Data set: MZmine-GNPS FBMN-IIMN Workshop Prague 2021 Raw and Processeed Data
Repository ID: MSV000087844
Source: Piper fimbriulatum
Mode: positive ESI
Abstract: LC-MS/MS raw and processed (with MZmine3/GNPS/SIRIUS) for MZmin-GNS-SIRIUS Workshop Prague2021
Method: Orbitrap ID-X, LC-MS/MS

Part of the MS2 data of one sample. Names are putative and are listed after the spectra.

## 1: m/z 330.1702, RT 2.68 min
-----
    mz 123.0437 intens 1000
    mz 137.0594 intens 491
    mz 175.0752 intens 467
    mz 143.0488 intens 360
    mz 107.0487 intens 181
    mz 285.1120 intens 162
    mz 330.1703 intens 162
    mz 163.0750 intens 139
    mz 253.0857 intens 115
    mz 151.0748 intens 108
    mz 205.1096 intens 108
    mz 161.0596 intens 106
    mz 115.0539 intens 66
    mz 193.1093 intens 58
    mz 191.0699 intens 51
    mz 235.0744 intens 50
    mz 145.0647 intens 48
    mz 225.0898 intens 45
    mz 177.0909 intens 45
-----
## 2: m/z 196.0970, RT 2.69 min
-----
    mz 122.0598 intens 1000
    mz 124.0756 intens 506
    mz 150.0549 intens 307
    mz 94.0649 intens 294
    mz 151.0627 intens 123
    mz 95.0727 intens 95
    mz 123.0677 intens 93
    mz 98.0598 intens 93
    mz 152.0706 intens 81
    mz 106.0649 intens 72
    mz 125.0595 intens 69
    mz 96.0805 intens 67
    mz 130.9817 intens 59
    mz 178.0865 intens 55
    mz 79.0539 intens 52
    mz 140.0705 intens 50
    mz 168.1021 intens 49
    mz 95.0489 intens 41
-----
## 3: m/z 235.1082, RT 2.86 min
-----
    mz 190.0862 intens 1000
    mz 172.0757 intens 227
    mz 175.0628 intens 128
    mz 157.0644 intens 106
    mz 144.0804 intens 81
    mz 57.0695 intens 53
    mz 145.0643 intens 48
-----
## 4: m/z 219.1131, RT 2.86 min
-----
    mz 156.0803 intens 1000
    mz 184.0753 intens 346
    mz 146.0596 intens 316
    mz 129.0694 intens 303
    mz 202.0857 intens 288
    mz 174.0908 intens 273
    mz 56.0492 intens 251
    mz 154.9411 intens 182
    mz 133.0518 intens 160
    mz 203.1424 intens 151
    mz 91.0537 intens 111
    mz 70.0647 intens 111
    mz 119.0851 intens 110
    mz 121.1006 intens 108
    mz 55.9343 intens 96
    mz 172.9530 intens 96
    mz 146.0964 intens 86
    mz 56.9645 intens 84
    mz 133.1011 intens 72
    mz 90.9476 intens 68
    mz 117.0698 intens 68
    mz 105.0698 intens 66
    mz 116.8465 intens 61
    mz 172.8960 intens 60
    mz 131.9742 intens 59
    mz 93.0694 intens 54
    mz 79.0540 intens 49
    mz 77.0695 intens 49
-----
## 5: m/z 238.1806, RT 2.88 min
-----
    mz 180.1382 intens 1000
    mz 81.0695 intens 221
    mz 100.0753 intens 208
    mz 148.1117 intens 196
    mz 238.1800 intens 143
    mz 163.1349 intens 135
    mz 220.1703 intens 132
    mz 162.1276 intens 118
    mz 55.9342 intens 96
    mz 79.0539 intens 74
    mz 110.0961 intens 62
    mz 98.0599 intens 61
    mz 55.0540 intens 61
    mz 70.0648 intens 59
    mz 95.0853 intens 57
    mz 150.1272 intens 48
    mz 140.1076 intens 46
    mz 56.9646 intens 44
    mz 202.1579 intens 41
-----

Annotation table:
1 (330.1702): Likely formula C19H24NO4 ([M]+, ion C19H24NO4+). Class: Isoquinolines and derivatives.
Ranked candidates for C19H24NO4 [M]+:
  15% COc1cc2c(cc1O)C(Cc1ccc(O)c(O)c1)[N+](C)(C)CC2
  14% COc1cc2c(cc1O)CC[N+](C)(C)C2Cc1ccc(O)c(O)c1 (in silico)
  71% something else
Fragment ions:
  330.1703 = C19H24NO4+ (precursor)
  285.1120 = C17H17O4+ loss of C2H7N
  253.0857 = C16H13O3+ loss of C3H11NO
  235.0744 = C16H11O2+ loss of C3H13NO2
  225.0898 = C15H13O2+
  205.1096 = C12H15NO2+•
  191.0699 = C11H11O3+
  177.0909 = C11H13O2+
  175.0752 = C11H11O2+
  163.0750 = C10H11O2+
  161.0596 = C10H9O2+
  151.0748 = C9H11O2+
  145.0647 = C10H9O+
  143.0488 = C10H7O+
  137.0594 = C8H9O2+
  123.0437 = C7H7O2+
  115.0539 = C9H7+
  107.0487 = C7H7O+
2 (196.0970): Composition C10H14NO3+; not identified further.
Ranked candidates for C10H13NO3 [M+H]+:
  10% 1-ethoxy-6-methyl-1,3-dihydrofuro[3,4-c]pyridin-7-ol, CCOC1OCc2cnc(C)c(O)c21
  90% something else
Fragment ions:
  178.0865 = C10H12NO2+ loss of H2O
  168.1021 = C9H14NO2+ loss of CO
  152.0706 = C8H10NO2+ loss of C2H4O
  151.0627 = C8H9NO2+•
  150.0549 = C8H8NO2+ loss of C2H6O
  140.0705 = C7H10NO2+ loss of C3H4O
  125.0595 = C7H9O2+ loss of C3H5NO
  124.0756 = C7H10NO+ loss of C3H4O2
  122.0598 = C7H8NO+ loss of C3H6O2
  106.0649 = C7H8N+ loss of C3H6O3
  98.0598 = C5H8NO+ loss of C5H6O2
  96.0805 = C6H10N+
  95.0489 = C6H7O+
  94.0649 = C6H8N+
  79.0539 = C6H7+
3 (235.1082): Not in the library, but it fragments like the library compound (NC(=O)CN1CC(c2ccccc2)CC1=O) offset by +15.9949 = +O. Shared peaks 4, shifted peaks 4. Formula C12H14N2O3, [M+H]+. Treat the relationship as a lead only.
Fragment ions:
  190.0862 = C11H12NO2+ loss of CH3NO
  172.0757 = C11H10NO+ loss of CH5NO2
  157.0644 = C11H9O+ loss of CH6N2O2
  145.0643 = C10H9O+ loss of C2H6N2O2
4 (219.1131): Formula C12H14N2O2 ([M+H]+), rings plus double bonds: 7. No structure assigned.
Fragment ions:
  202.0857 = C12H12NO2+ loss of NH3
  184.0753 = C12H10NO+ loss of H2O + NH3
  174.0908 = C11H12NO+ loss of CH3NO
  156.0803 = C11H10N+ loss of CH5NO2
  146.0964 = C10H12N+ loss of C2H3NO2
  146.0596 = C9H8NO+ loss of C3H7NO
  133.1011 = C10H13+ loss of C2H2N2O2
  133.0518 = C8H7NO+•
  129.0694 = C10H9+ loss of C2H6N2O2
  121.1006 = C9H13+ loss of C3H2N2O2
  119.0851 = C9H11+
  117.0698 = C9H9+
  105.0698 = C8H9+
  93.0694 = C7H9+
  91.0537 = C7H7+
  79.0540 = C6H7+
  70.0647 = C4H8N+
  56.0492 = C3H6N+
5 (238.1806): Composition C14H24NO2+; not identified further. Confidence 0.99.
Fragment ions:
  238.1800 = C14H24NO2+ (precursor)
  202.1579 = C14H20N+ loss of 2 H2O
  180.1382 = C11H18NO+ loss of C3H6O
  163.1349 = C11H17N+•
  162.1276 = C11H16N+ loss of C3H8O2
  150.1272 = C10H16N+ loss of C4H8O2
  148.1117 = C10H14N+ loss of C4H10O2
  140.1076 = C8H14NO+ loss of C6H10O
  110.0961 = C7H12N+
  100.0753 = C5H10NO+
  98.0599 = C5H8NO+
  95.0853 = C7H11+
  81.0695 = C6H9+
  79.0539 = C6H7+
  70.0648 = C4H8N+
  55.0540 = C4H7+
